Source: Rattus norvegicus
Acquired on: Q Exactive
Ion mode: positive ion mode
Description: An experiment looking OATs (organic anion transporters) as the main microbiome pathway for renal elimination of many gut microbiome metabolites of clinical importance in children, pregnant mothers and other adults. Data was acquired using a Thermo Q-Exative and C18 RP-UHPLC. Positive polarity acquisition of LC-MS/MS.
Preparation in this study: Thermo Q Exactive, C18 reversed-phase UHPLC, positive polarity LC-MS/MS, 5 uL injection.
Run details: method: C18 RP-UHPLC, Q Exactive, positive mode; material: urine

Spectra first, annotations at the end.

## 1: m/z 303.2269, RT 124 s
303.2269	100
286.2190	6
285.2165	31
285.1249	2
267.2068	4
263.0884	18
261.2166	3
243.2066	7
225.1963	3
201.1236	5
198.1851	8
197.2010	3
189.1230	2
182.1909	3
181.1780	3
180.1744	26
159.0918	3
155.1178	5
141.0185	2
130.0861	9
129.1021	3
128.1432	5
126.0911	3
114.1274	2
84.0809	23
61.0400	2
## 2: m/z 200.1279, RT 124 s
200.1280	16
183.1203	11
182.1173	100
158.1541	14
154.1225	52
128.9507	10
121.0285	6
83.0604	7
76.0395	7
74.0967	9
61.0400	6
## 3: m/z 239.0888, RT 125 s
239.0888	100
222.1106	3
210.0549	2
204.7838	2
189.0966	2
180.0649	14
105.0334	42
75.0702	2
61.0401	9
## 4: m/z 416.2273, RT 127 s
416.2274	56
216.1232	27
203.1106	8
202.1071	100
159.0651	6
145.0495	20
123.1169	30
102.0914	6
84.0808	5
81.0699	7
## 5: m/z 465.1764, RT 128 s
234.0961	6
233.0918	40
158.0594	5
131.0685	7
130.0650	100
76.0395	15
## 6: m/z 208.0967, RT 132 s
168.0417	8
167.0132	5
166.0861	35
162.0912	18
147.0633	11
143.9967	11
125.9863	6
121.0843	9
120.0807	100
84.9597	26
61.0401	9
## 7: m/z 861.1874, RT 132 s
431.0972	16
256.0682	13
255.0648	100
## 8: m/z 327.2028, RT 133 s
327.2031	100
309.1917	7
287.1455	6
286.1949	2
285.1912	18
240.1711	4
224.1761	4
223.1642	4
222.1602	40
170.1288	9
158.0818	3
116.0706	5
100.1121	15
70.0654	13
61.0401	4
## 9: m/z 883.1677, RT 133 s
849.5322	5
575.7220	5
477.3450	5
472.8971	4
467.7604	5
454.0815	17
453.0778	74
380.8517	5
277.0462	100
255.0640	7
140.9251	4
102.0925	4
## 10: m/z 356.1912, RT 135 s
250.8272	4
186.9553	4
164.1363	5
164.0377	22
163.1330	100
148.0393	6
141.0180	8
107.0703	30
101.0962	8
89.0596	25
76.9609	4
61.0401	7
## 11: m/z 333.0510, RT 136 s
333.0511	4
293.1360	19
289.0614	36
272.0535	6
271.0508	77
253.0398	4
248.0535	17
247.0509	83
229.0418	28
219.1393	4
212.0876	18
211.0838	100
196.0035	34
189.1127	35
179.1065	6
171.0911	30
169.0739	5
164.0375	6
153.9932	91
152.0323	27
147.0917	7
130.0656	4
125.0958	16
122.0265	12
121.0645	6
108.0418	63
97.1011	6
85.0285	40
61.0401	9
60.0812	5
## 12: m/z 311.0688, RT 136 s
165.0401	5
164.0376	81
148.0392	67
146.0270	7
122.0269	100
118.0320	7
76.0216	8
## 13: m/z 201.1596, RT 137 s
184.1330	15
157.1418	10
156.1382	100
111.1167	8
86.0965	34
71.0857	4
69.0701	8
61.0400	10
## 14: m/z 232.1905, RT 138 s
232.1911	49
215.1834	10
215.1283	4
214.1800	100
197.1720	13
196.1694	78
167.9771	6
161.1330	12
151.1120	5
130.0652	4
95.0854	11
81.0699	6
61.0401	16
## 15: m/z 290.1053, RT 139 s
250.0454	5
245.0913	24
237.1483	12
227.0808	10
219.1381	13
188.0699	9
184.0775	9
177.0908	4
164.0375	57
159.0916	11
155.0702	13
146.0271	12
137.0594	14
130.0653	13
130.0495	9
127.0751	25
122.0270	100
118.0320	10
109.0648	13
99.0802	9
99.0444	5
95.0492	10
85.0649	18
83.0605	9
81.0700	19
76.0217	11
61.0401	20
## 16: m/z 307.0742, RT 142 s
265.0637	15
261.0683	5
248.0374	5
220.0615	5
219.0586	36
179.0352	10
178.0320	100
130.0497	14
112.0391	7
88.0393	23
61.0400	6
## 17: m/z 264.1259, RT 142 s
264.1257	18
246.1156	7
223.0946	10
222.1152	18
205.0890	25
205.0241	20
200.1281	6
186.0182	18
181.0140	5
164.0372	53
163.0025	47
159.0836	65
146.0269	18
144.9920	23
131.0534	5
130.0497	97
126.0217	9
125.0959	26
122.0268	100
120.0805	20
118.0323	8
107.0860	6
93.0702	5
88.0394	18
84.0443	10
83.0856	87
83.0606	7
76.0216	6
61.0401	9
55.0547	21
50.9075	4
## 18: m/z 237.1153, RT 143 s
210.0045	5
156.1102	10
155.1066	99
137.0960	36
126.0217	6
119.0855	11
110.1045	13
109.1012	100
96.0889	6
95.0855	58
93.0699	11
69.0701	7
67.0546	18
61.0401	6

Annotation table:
1 (303.2269): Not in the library, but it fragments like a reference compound (CC(=O)NC(CCCCNCC(C)O)C(=O)O) offset by +56.0626 = +C4H8. Likely C15H30N2O4, observed as [M+H]+. The link is tentative.
Fragment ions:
  303.2269: C15H31N2O4+ (precursor)
  285.2165: C15H29N2O3+ (loss of H2O)
  267.2068: C15H27N2O2+ (loss of 2 H2O)
  261.2166: C13H29N2O3+ (loss of C2H2O)
  243.2066: C13H27N2O2+ (loss of C2H4O2)
  225.1963: C13H25N2O+ (loss of C2H6O3)
  198.1851: C12H24NO+
  197.2010: C12H25N2+
  182.1909: C12H24N+
  180.1744: C12H22N+
  130.0861: C6H12NO2+
  128.1432: C8H18N+
  126.0911: C7H12NO+
  84.0809: C5H10N+
2 (200.1279): The ion is C10H18NO3+.
Fragment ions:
  200.1280: C10H18NO3+ (precursor)
  182.1173: C10H16NO2+ (loss of H2O)
  154.1225: C9H16NO+ (loss of CH2O2)
  76.0395: C2H6NO2+
  74.0967: C4H12N+
3 (239.0888): Not annotated.
4 (416.2273): C20H34NO8+; most likely C20H33NO8 as [M+H]+. No structure assigned.
Fragment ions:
  416.2274: C20H34NO8+ (precursor)
  216.1232: C10H18NO4+
  202.1071: C9H16NO4+
  159.0651: C7H11O4+
  145.0495: C6H9O4+
  123.1169: C9H15+
  102.0914: C5H12NO+
  84.0808: C5H10N+
  81.0699: C6H9+
5 (465.1764): The ion is C24H25N4O6+.
Fragment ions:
  233.0918: C12H13N2O3+
  158.0594: C10H8NO+
  130.0650: C9H8N+
  76.0395: C2H6NO2+
6 (208.0967): [M+H]+ of C11H13NO3: N-acetylphenylalanine, CC(=O)NC(Cc1ccccc1)C(=O)O. Likely class: Carboxylic acids and derivatives.
Fragment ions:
  166.0861: C9H12NO2+ (loss of C2H2O)
  162.0912: C10H12NO+ (loss of CH2O2)
  120.0807: C8H10N+ phenylalanine immonium
Ranked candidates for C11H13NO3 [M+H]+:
  N-acetylphenylalanine, CC(=O)NC(Cc1ccccc1)C(=O)O (0.91)
  something else (0.09)
7 (861.1874): The ion is C42H37O20+.
Fragment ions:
  431.0972: C21H19O10+
  255.0648: C15H11O4+
Ranked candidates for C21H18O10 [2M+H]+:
  O=C(O)C1OC(Oc2cc(O)c3c(=O)cc(-c4ccccc4)oc3c2)C(O)C(O)C1O (0.13)
  daidzein-7-o-glucuronide, O=C(O)C1OC(Oc2ccc3c(=O)c(-c4ccc(O)cc4)coc3c2)C(O)C(O)C1O (0.11)
  Daidzein 4'-O-glucuronide, O=C(O)C1OC(Oc2ccc(-c3coc4cc(O)ccc4c3=O)cc2)C(O)C(O)C1O (0.04)
  something else (0.72)
8 (327.2028): C15H27N4O4+; most likely C15H26N4O4 as [M+H]+. No structure assigned. Likely class: Carboxylic acids and derivatives.
Fragment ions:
  327.2031: C15H27N4O4+ (precursor)
  309.1917: C15H25N4O3+ (loss of H2O)
  285.1912: C13H25N4O3+ (loss of C2H2O)
  240.1711: C12H22N3O2+ (loss of C3H5NO2)
  224.1761: C12H22N3O+
  222.1602: C12H20N3O+
  170.1288: C8H16N3O+
  158.0818: C7H12NO3+
  116.0706: C5H10NO2+
  100.1121: C6H14N+
  70.0654: C4H8N+
9 (883.1677): The ion is C42H36NaO20+. This ion alone may not settle the call.
Fragment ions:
  453.0778: C21H18NaO10+
  277.0462: C15H10NaO4+
  255.0640: C15H11O4+
10 (356.1912): C14H30NO9+; most likely C14H26O9 as [M+NH4]+. No structure assigned.
Fragment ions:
  163.1330: C8H19O3+
  141.0180: C6H5O4+
  107.0703: C4H11O3+
  101.0962: C6H13O+
  89.0596: C4H9O2+
Ranked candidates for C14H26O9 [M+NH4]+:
  CCCCOCCOCCOC1OC(C(=O)O)C(O)C(O)C1O (in silico) (0.22)
  something else (0.78)
11 (333.0510): C13H14N2NaO5S+; most likely C13H14N2O5S as [M+Na]+. No structure assigned.
Fragment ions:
  333.0511: C13H14N2NaO5S+ (precursor)
  289.0614: C12H14N2NaO3S+ (loss of CO2)
  271.0508: C12H12N2NaO2S+ (loss of CH2O3)
  253.0398: C12H10N2NaOS+ (loss of CH4O4)
  247.0509: C10H12N2NaO2S+ (loss of C3H2O3)
  211.0838: C11H12N2NaO+
  171.0911: C11H11N2+
  169.0739: C9H10N2Na+
  164.0375: C5H10NO3S+
  153.9932: C4H5NNaO2S+
  152.0323: C5H7NNaO3+
  147.0917: C9H11N2+
  130.0656: C9H8N+
  122.0265: C3H8NO2S+
  121.0645: C8H9O+
  108.0418: C4H7NNaO+
  85.0285: C4H5O2+
  60.0812: C3H10N+
12 (311.0688): C13H15N2O5S+; most likely C13H14N2O5S as [M+H]+. No structure assigned. Likely class: Carboxylic acids and derivatives.
Fragment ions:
  164.0376: C5H10NO3S+
  148.0392: C8H6NO2+
  146.0270: C5H8NO2S+
  122.0269: C3H8NO2S+
  118.0320: C4H8NOS+
  76.0216: C2H6NS+
13 (201.1596): C10H21N2O2+; most likely C10H20N2O2 as [M+H]+. No structure assigned.
Fragment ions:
  184.1330: C10H18NO2+ (loss of NH3)
  156.1382: C9H18NO+ (loss of CH3NO)
  111.1167: C8H15+ (loss of C2H6N2O2)
  86.0965: C5H12N+
  71.0857: C5H11+
  69.0701: C5H9+
14 (232.1905): C12H26NO3+; most likely C12H25NO3 as [M+H]+. No structure assigned.
Fragment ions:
  232.1911: C12H26NO3+ (precursor)
  214.1800: C12H24NO2+ (loss of H2O)
  196.1694: C12H22NO+ (loss of 2 H2O)
  161.1330: C12H17+ (loss of H9NO3)
  151.1120: C10H15O+ (loss of C2H11NO2)
  95.0854: C7H11+
  81.0699: C6H9+
15 (290.1053): C12H20NO5S+; most likely C12H19NO5S as [M+H]+. No structure assigned.
Fragment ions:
  188.0699: C11H10NO2+
  177.0908: C11H13O2+
  164.0375: C5H10NO3S+
  155.0702: C8H11O3+
  146.0271: C5H8NO2S+
  137.0594: C8H9O2+
  130.0653: C9H8N+
  130.0495: C5H8NO3+
  127.0751: C7H11O2+
  122.0270: C3H8NO2S+
  118.0320: C4H8NOS+
  109.0648: C7H9O+
  99.0802: C6H11O+
  99.0444: C5H7O2+
  95.0492: C6H7O+
  85.0649: C5H9O+
  81.0700: C6H9+
  76.0217: C2H6NS+
16 (307.0742): C14H15N2O4S+; most likely C14H14N2O4S as [M+H]+. No structure assigned. Likely class: Carboxylic acids and derivatives.
Fragment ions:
  265.0637: C12H13N2O3S+ (loss of C2H2O)
  261.0683: C13H13N2O2S+ (loss of CH2O2)
  248.0374: C12H10NO3S+ (loss of C2H5NO)
  219.0586: C11H11N2OS+ (loss of C3H4O3)
  178.0320: C9H8NOS+
  130.0497: C5H8NO3+
  112.0391: C5H6NO2+
  88.0393: C3H6NO2+
17 (264.1259): C11H22NO4S+; most likely C11H21NO4S as [M+H]+. No structure assigned. Likely class: Carboxylic acids and derivatives.
Fragment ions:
  264.1257: C11H22NO4S+ (precursor)
  246.1156: C11H20NO3S+ (loss of H2O)
  222.1152: C9H20NO3S+ (loss of C2H2O)
  205.0890: C9H17O3S+ (loss of C2H5NO)
  200.1281: C10H18NO3+ (loss of CH4OS)
  164.0372: C5H10NO3S+
  159.0836: C8H15OS+
  146.0269: C5H8NO2S+
  130.0497: C5H8NO3+
  126.0217: C2H8NO3S+
  125.0959: C8H13O+
  122.0268: C3H8NO2S+
  120.0805: C8H10N+
  118.0323: C4H8NOS+
  107.0860: C8H11+
  93.0702: C7H9+
  88.0394: C3H6NO2+
  84.0443: C4H6NO+
  83.0856: C6H11+
  76.0216: C2H6NS+
  55.0547: C4H7+
18 (237.1153): The ion is C10H21O4S+. Likely class: Hydroxy acids and derivatives.
Fragment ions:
  155.1066: C9H15O2+ (loss of CH6O2S)
  137.0960: C9H13O+
  119.0855: C9H11+
  109.1012: C8H13+
  95.0855: C7H11+
  93.0699: C7H9+
  69.0701: C5H9+
  67.0546: C5H7+
